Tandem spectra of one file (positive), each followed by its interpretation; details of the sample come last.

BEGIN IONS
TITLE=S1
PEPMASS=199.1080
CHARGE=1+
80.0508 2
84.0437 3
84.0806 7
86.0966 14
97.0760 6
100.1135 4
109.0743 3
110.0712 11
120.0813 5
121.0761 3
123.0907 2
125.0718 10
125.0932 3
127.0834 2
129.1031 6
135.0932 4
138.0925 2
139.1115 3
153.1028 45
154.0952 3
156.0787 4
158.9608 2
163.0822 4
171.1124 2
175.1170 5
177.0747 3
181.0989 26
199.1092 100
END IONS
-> Composition C9H15N2O3+; not identified further. tR 0.6 min.
Peaks:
m/z 84.0437 C4H6NO+
m/z 84.0806 C5H10N+
m/z 86.0966 C5H12N+
m/z 97.0760 C5H9N2+
m/z 120.0813 C8H10N+
m/z 121.0761 C7H9N2+
m/z 125.0718 C6H9N2O+
m/z 129.1031 C6H13N2O+
m/z 138.0925 C8H12NO+
m/z 153.1028 C8H13N2O+
m/z 171.1124 C8H15N2O2+
m/z 199.1092 C9H15N2O3+ (precursor)

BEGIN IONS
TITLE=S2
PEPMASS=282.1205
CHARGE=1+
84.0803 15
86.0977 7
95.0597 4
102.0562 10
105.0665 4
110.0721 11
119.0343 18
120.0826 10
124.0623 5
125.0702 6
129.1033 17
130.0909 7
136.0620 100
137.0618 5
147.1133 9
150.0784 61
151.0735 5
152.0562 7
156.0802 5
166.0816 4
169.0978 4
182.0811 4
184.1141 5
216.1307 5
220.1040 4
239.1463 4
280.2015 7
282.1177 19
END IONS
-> Composition C11H16N5O4+; not identified further. tR 0.7 min.
Peaks:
m/z 84.0803 C5H10N+
m/z 95.0597 C5H7N2+
m/z 105.0665 C3H9N2O2+
m/z 110.0721 C5H8N3+
m/z 119.0343 C4H7O4+
m/z 129.1033 C6H13N2O+
m/z 136.0620 C5H6N5+
m/z 150.0784 C6H8N5+
m/z 152.0562 C5H6N5O+
m/z 166.0816 C4H12N3O4+
m/z 182.0811 C9H12NO3+
m/z 282.1177 C11H16N5O4+ (precursor)

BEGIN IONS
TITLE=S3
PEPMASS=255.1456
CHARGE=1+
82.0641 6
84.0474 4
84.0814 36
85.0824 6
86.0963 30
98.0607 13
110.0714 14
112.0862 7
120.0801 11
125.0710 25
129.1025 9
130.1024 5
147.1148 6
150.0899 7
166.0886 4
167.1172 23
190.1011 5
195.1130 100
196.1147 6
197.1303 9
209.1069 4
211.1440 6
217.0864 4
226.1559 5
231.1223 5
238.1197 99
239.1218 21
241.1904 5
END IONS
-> Ion formula probably C11H19N4O3+. tR 0.8 min.
Peaks:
m/z 84.0814 C5H10N+
m/z 86.0963 C5H12N+
m/z 98.0607 C5H8NO+
m/z 110.0714 C5H8N3+
m/z 112.0862 C5H10N3+
m/z 120.0801 C8H10N+
m/z 125.0710 C6H9N2O+
m/z 129.1025 C6H13N2O+
m/z 167.1172 C9H15N2O+
m/z 195.1130 C10H15N2O2+
m/z 238.1197 C11H16N3O3+

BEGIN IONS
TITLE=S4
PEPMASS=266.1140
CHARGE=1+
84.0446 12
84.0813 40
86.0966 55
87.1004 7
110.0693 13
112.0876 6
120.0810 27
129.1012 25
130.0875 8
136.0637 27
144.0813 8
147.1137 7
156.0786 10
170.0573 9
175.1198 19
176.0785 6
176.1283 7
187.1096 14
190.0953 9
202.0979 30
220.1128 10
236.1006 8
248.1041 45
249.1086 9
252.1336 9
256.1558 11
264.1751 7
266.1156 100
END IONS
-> Ion formula probably C12H16N3O4+. tR 0.9 min.
Ranked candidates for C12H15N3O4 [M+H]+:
O=C(O)C(Cc1cnc[nH]1)NCc1ccc(CO)o1: 0.19
other: 0.81
Peaks:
m/z 84.0446 C4H6NO+
m/z 84.0813 C5H10N+
m/z 86.0966 C5H12N+
m/z 112.0876 C5H10N3+
m/z 120.0810 C8H10N+
m/z 130.0875 C6H12NO2+
m/z 136.0637 C7H8N2O+•
m/z 144.0813 C10H10N+
m/z 170.0573 C6H8N3O3+
m/z 187.1096 C11H13N3+•
m/z 202.0979 C11H12N3O+
m/z 248.1041 C12H14N3O3+
m/z 266.1156 C12H16N3O4+ (precursor)

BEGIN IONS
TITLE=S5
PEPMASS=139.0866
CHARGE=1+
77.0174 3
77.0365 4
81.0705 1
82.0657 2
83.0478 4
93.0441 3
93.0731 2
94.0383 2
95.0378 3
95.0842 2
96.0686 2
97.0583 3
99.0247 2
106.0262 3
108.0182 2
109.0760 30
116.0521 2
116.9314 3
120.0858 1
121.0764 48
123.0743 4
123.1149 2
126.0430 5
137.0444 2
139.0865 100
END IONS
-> Likely formula C7H10N2O ([M+H]+, ion C7H11N2O+). tR 1.0 min.
Ranked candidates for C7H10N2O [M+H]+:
4,4a,5,8-tetrahydro-2H-pyrido[2,3-d][1,3]oxazine, C1=CNC2=NCOCC2C1: 0.14
2-(3-methylpyrazin-2-yl)ethanol, Cc1nccnc1CCO: 0.05
(5-cyclopropyl-1H-imidazol-2-yl)methanol, OCc1ncc(C2CC2)[nH]1: 0.04
other: 0.77
Peaks:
m/z 82.0657 C5H8N+
m/z 93.0441 C5H5N2+
m/z 109.0760 C6H9N2+
m/z 121.0764 C7H9N2+
m/z 139.0865 C7H11N2O+ (precursor)

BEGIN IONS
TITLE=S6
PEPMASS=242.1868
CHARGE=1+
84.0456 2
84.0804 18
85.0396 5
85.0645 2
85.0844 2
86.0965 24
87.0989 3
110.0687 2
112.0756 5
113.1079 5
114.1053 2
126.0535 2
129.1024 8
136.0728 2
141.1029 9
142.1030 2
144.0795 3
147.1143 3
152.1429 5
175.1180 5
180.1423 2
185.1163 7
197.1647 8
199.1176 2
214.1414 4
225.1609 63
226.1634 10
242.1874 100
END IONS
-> Likely formula C12H23N3O2 ([M+H]+, ion C12H24N3O2+). tR 1.0 min.
Ranked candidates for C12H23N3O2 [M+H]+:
3-(4-aminobutyl)-6-(2-methylpropyl)piperazine-2,5-dione, CC(C)CC1NC(=O)C(CCCCN)NC1=O: 0.11
3-(4-aminobutyl)-6-[(2S)-butan-2-yl]piperazine-2,5-dione, CCC(C)C1NC(=O)C(CCCCN)NC1=O (in silico): 0.03
other: 0.86
Peaks:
m/z 84.0804 C5H10N+
m/z 85.0396 C3H5N2O+
m/z 86.0965 C5H12N+
m/z 112.0756 C6H10NO+
m/z 113.1079 C6H13N2+
m/z 129.1024 C6H13N2O+
m/z 141.1029 C7H13N2O+
m/z 152.1429 C10H18N+
m/z 197.1647 C11H21N2O+
m/z 225.1609 C12H21N2O2+
m/z 242.1874 C12H24N3O2+ (precursor)

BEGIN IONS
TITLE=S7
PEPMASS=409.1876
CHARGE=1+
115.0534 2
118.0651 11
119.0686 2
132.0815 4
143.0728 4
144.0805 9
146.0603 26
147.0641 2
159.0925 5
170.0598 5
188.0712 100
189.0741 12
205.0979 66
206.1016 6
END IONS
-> Composition C22H25N4O4+; not identified further. tR 1.2 min.
Peaks:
m/z 118.0651 C8H8N+
m/z 132.0815 C9H10N+
m/z 144.0805 C10H10N+
m/z 146.0603 C9H8NO+
m/z 159.0925 C10H11N2+
m/z 170.0598 C11H8NO+
m/z 188.0712 C11H10NO2+
m/z 205.0979 C11H13N2O2+

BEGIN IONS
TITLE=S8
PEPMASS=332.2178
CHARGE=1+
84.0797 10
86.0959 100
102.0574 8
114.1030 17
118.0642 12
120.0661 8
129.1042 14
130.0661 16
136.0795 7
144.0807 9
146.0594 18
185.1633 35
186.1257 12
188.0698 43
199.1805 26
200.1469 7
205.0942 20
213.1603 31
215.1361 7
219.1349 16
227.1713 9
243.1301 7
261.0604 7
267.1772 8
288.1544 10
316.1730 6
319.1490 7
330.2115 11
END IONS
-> Likely formula C15H29N3O5 ([M+H]+, ion C15H30N3O5+). tR 1.2 min.
Peaks:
m/z 86.0959 C5H12N+
m/z 114.1030 C5H12N3+
m/z 120.0661 C4H10NO3+
m/z 130.0661 C9H8N+
m/z 144.0807 C10H10N+
m/z 146.0594 C9H8NO+
m/z 199.1805 C11H23N2O+
m/z 213.1603 C11H21N2O2+
m/z 219.1349 C9H19N2O4+
m/z 288.1544 C12H22N3O5+

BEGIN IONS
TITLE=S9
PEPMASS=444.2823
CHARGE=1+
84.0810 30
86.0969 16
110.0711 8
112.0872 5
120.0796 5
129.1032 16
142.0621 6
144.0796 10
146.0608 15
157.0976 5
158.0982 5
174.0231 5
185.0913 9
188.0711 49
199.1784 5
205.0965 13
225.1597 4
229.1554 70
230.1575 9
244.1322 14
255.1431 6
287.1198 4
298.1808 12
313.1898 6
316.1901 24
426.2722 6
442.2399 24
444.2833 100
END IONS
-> Likely formula C20H37N5O6 ([M+H]+, ion C20H38N5O6+). tR 1.3 min.
Peaks:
m/z 84.0810 C5H10N+
m/z 86.0969 C5H12N+
m/z 110.0711 C5H8N3+
m/z 112.0872 C5H10N3+
m/z 129.1032 C6H13N2O+
m/z 142.0621 C5H8N3O2+
m/z 146.0608 C9H8NO+
m/z 157.0976 C7H13N2O2+
m/z 188.0711 C11H10NO2+
m/z 225.1597 C12H21N2O2+
m/z 229.1554 C11H21N2O3+
m/z 426.2722 C20H36N5O5+
m/z 444.2833 C20H38N5O6+ (precursor)

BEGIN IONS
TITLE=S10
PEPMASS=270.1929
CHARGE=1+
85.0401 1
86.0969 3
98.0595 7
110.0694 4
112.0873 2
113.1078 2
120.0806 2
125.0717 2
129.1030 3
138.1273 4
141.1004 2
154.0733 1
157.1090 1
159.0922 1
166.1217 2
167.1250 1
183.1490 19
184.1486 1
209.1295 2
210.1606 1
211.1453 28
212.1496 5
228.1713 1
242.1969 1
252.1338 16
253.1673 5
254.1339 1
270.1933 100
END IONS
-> Likely formula C12H23N5O2 ([M+H]+, ion C12H24N5O2+). Likely class: Carboxylic acids and derivatives. tR 1.5 min.
Ranked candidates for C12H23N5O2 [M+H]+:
cyclo(L-Leu-Arg), CC(C)CC1NC(=O)C(CCCNC(=N)N)NC1=O: 0.42
CCC(C)C1NC(=O)C(CCCNC(=N)N)NC1=O (in silico): 0.08
other: 0.50
Peaks:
m/z 86.0969 C5H12N+
m/z 98.0595 C5H8NO+
m/z 112.0873 C5H10N3+
m/z 113.1078 C6H13N2+
m/z 120.0806 C8H10N+
m/z 125.0717 C6H9N2O+
m/z 129.1030 C6H13N2O+
m/z 138.1273 C9H16N+
m/z 154.0733 C5H8N5O+
m/z 157.1090 C6H13N4O+
m/z 159.0922 C10H11N2+
m/z 183.1490 C10H19N2O+
m/z 209.1295 C11H17N2O2+
m/z 210.1606 C11H20N3O+
m/z 211.1453 C11H19N2O2+
m/z 228.1713 C11H22N3O2+
m/z 242.1969 C11H24N5O+
m/z 253.1673 C12H21N4O2+
m/z 270.1933 C12H24N5O2+ (precursor)

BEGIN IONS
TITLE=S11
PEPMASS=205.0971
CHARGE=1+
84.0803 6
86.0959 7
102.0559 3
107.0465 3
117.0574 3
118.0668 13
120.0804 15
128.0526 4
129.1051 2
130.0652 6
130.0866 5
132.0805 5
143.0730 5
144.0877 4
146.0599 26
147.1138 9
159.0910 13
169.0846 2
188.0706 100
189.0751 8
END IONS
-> Likely formula C11H12N2O2 ([M+H]+, ion C11H13N2O2+). tR 1.6 min.
Ranked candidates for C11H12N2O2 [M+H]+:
Tryptophan, NC(Cc1c[nH]c2ccccc12)C(=O)O: 0.12
2-(1H-indol-3-ylmethylamino)acetic acid, O=C(O)CNCc1c[nH]c2ccccc12: 0.07
other: 0.81
Peaks:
m/z 84.0803 C5H10N+
m/z 120.0804 C8H10N+
m/z 130.0652 C9H8N+
m/z 132.0805 C9H10N+
m/z 146.0599 C9H8NO+
m/z 159.0910 C10H11N2+
m/z 188.0706 C11H10NO2+

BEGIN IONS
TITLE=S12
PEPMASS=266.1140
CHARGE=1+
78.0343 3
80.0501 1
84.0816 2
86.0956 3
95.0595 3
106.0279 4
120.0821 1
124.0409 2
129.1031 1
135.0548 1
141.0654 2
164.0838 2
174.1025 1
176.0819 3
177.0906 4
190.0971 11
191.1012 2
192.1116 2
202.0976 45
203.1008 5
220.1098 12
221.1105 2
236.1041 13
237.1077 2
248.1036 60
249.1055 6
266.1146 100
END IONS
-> Likely formula C12H15N3O4 ([M+H]+, ion C12H16N3O4+). tR 1.9 min.
Peaks:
m/z 78.0343 C5H4N+
m/z 86.0956 C5H12N+
m/z 95.0595 C5H7N2+
m/z 106.0279 C6H4NO+
m/z 176.0819 C9H10N3O+
m/z 177.0906 C11H13O2+
m/z 190.0971 C10H12N3O+
m/z 202.0976 C11H12N3O+
m/z 220.1098 C11H14N3O2+
m/z 236.1041 C11H14N3O3+
m/z 248.1036 C12H14N3O3+
m/z 266.1146 C12H16N3O4+ (precursor)

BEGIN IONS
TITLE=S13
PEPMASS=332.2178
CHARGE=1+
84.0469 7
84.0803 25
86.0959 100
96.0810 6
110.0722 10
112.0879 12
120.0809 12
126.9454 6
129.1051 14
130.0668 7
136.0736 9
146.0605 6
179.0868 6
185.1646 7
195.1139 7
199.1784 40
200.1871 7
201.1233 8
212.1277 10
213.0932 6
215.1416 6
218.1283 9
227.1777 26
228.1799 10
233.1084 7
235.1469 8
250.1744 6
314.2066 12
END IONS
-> Likely formula C15H29N3O5 ([M+H]+, ion C15H30N3O5+). tR 2.0 min.
Peaks:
m/z 84.0803 C5H10N+
m/z 86.0959 C5H12N+
m/z 96.0810 C6H10N+
m/z 110.0722 C5H8N3+
m/z 112.0879 C5H10N3+
m/z 120.0809 C8H10N+
m/z 146.0605 C9H8NO+
m/z 179.0868 C14H11+
m/z 185.1646 C10H21N2O+
m/z 201.1233 C9H17N2O3+
m/z 212.1277 C11H18NO3+
m/z 218.1283 C12H16N3O+
m/z 314.2066 C15H28N3O4+

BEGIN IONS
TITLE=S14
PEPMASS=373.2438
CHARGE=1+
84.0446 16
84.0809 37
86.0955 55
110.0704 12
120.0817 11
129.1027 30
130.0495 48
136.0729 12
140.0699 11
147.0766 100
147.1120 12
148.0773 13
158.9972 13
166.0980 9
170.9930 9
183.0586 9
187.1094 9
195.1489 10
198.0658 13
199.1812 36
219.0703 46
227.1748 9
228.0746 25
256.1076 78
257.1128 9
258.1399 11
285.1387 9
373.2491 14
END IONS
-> Likely formula C17H32N4O5 ([M+H]+, ion C17H33N4O5+). tR 2.0 min.
Peaks:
m/z 84.0446 C4H6NO+
m/z 84.0809 C5H10N+
m/z 120.0817 C8H10N+
m/z 129.1027 C6H13N2O+
m/z 130.0495 C5H8NO3+
m/z 140.0699 C7H10NO2+
m/z 147.0766 C5H11N2O3+
m/z 166.0980 C8H12N3O+
m/z 195.1489 C11H19N2O+
m/z 198.0658 C11H8N3O+
m/z 199.1812 C11H23N2O+
m/z 227.1748 C12H23N2O2+
m/z 228.0746 C9H12N2O5+•
m/z 373.2491 C17H33N4O5+ (precursor)

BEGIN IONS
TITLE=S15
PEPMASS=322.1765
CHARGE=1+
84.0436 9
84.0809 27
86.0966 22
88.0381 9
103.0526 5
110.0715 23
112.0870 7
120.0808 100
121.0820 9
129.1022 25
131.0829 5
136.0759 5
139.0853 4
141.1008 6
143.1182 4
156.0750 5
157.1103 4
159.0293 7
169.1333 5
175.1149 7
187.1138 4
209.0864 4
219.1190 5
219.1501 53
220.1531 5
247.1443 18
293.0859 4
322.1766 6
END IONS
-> Likely formula C16H23N3O4 ([M+H]+, ion C16H24N3O4+). tR 2.1 min.
Ranked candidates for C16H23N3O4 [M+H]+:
Phe-Val-Gly, CC(C)C(NC(=O)C(N)Cc1ccccc1)C(=O)NCC(=O)O: 0.17
Val-Phe-Gly, CC(C)C(N)C(=O)NC(Cc1ccccc1)C(=O)NCC(=O)O: 0.08
Phe-Gly-Val, CC(C)C(NC(=O)CNC(=O)C(N)Cc1ccccc1)C(=O)O: 0.04
other: 0.71
Peaks:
m/z 84.0436 C4H6NO+
m/z 84.0809 C5H10N+
m/z 86.0966 C5H12N+
m/z 110.0715 C5H8N3+
m/z 112.0870 C5H10N3+
m/z 120.0808 C8H10N+
m/z 129.1022 C6H13N2O+
m/z 136.0759 C8H10NO+
m/z 143.1182 C7H15N2O+
m/z 169.1333 C9H17N2O+
m/z 219.1501 C13H19N2O+
m/z 247.1443 C14H19N2O2+
m/z 322.1766 C16H24N3O4+ (precursor)

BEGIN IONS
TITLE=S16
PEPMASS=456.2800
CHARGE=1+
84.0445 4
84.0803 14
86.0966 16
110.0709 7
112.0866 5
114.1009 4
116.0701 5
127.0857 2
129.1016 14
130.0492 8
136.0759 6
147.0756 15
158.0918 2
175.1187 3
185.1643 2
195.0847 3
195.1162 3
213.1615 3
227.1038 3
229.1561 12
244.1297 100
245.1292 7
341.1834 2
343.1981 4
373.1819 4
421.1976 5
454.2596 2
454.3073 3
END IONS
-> Likely formula C21H37N5O6 ([M+H]+, ion C21H38N5O6+). tR 2.1 min.
Peaks:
m/z 84.0445 C4H6NO+
m/z 84.0803 C5H10N+
m/z 86.0966 C5H12N+
m/z 110.0709 C5H8N3+
m/z 112.0866 C5H10N3+
m/z 116.0701 C5H10NO2+
m/z 129.1016 C6H13N2O+
m/z 130.0492 C5H8NO3+
m/z 136.0759 C8H10NO+
m/z 229.1561 C11H21N2O3+
m/z 244.1297 C10H18N3O4+
m/z 245.1292 C14H17N2O2+

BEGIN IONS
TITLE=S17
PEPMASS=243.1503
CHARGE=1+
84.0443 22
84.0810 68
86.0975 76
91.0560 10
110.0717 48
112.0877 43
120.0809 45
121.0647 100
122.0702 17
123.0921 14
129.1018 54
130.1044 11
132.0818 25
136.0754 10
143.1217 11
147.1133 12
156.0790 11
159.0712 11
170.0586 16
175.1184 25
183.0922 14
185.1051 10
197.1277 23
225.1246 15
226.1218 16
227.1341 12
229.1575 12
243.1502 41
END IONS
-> Ion formula probably C15H19N2O+. tR 2.2 min.
Peaks:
m/z 84.0443 C4H6NO+
m/z 84.0810 C5H10N+
m/z 86.0975 C5H12N+
m/z 120.0809 C8H10N+
m/z 121.0647 C8H9O+
m/z 123.0921 C7H11N2+
m/z 129.1018 C6H13N2O+
m/z 132.0818 C9H10N+
m/z 136.0754 C8H10NO+
m/z 183.0922 C12H11N2+
m/z 226.1218 C15H16NO+
m/z 243.1502 C15H19N2O+ (precursor)

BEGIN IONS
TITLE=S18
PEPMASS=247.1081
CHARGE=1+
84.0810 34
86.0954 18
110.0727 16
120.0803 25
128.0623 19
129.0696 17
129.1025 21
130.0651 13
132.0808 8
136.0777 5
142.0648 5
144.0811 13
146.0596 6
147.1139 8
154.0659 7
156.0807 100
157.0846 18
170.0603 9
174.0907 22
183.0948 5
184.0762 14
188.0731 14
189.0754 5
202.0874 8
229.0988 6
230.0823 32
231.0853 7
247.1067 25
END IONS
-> Likely formula C13H14N2O3 ([M+H]+, ion C13H15N2O3+). tR 2.2 min.
Ranked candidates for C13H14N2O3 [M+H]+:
O=C(O)C1Cc2c([nH]c3ccccc23)C(CO)N1: 0.09
CC(=O)C(=O)NCCc1c[nH]c2ccc(O)cc12 (in silico): 0.04
other: 0.87
Peaks:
m/z 84.0810 C5H10N+
m/z 120.0803 C8H10N+
m/z 128.0623 C10H8+•
m/z 129.0696 C10H9+
m/z 130.0651 C9H8N+
m/z 132.0808 C9H10N+
m/z 142.0648 C10H8N+
m/z 144.0811 C10H10N+
m/z 146.0596 C9H8NO+
m/z 154.0659 C11H8N+
m/z 156.0807 C11H10N+
m/z 170.0603 C11H8NO+
m/z 174.0907 C11H12NO+
m/z 184.0762 C12H10NO+
m/z 202.0874 C12H12NO2+
m/z 229.0988 C13H13N2O2+
m/z 230.0823 C13H12NO3+
m/z 247.1067 C13H15N2O3+ (precursor)

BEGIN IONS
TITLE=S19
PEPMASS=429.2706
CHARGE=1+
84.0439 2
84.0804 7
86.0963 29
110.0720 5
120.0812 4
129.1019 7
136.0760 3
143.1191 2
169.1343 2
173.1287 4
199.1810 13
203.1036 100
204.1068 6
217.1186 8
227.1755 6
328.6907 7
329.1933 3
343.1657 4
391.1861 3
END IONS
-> Likely formula C20H36N4O6 ([M+H]+, ion C20H37N4O6+). Likely class: Polypeptides. tR 2.4 min.
Peaks:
m/z 84.0804 C5H10N+
m/z 86.0963 C5H12N+
m/z 110.0720 C5H8N3+
m/z 120.0812 C8H10N+
m/z 129.1019 C6H13N2O+
m/z 173.1287 C8H17N2O2+
m/z 199.1810 C11H23N2O+
m/z 203.1036 C8H15N2O4+
m/z 217.1186 C9H17N2O4+
m/z 227.1755 C12H23N2O2+

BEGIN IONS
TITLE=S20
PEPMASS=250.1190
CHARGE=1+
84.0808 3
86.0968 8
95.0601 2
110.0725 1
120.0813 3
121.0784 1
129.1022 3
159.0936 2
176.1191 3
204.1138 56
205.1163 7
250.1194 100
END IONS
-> Ion formula probably C12H16N3O3+. tR 2.5 min.
Peaks:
m/z 84.0808 C5H10N+
m/z 86.0968 C5H12N+
m/z 120.0813 C8H10N+
m/z 129.1022 C6H13N2O+
m/z 176.1191 C10H14N3+
m/z 204.1138 C11H14N3O+
m/z 250.1194 C12H16N3O3+ (precursor)

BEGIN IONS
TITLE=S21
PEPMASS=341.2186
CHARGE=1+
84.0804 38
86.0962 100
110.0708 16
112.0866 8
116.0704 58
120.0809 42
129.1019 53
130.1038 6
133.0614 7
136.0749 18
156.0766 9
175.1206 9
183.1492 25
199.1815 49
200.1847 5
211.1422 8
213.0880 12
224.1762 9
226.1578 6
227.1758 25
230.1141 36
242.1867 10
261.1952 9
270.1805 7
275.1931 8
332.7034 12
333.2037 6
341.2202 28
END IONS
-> Composition C16H29N4O4+; not identified further. Another ion of the same compound would help confirm this. tR 2.5 min.
Peaks:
m/z 84.0804 C5H10N+
m/z 86.0962 C5H12N+
m/z 110.0708 C5H8N3+
m/z 112.0866 C5H10N3+
m/z 116.0704 C5H10NO2+
m/z 120.0809 C8H10N+
m/z 129.1019 C6H13N2O+
m/z 133.0614 C4H9N2O3+
m/z 156.0766 C6H10N3O2+
m/z 183.1492 C10H19N2O+
m/z 199.1815 C11H23N2O+
m/z 213.0880 C9H13N2O4+
m/z 224.1762 C12H22N3O+
m/z 227.1758 C12H23N2O2+
m/z 230.1141 C9H16N3O4+
m/z 242.1867 C12H24N3O2+
m/z 270.1805 C13H24N3O3+
m/z 341.2202 C16H29N4O4+ (precursor)

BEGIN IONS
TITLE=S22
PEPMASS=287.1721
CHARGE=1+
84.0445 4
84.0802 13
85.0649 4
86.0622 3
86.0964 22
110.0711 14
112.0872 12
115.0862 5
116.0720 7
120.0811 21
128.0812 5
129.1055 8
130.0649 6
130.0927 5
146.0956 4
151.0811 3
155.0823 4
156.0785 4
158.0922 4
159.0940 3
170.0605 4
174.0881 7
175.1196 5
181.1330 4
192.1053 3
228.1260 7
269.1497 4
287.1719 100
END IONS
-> Likely formula C12H22N4O4 ([M+H]+, ion C12H23N4O4+). Likely class: Carboxylic acids and derivatives. tR 2.5 min.
Peaks:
m/z 84.0445 C4H6NO+
m/z 84.0802 C5H10N+
m/z 85.0649 C5H9O+
m/z 86.0964 C5H12N+
m/z 110.0711 C5H8N3+
m/z 112.0872 C5H10N3+
m/z 115.0862 C5H11N2O+
m/z 120.0811 C8H10N+
m/z 128.0812 C5H10N3O+
m/z 130.0649 C9H8N+
m/z 155.0823 C7H11N2O2+
m/z 158.0922 C6H12N3O2+
m/z 174.0881 C6H12N3O3+
m/z 175.1196 C6H15N4O2+
m/z 181.1330 C10H17N2O+
m/z 287.1719 C12H23N4O4+ (precursor)

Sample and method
Source: Eggerthella lenta
Mass spectrometer: maXis
Preparation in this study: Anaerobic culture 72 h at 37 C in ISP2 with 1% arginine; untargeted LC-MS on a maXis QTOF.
Sample: method: maXis; medium: ISP2 with 1% arginine; time: 72 h; setting: anaerobic, 37 C; strain: 14A
Study: UCSF E lenta cultures of 30 isolates
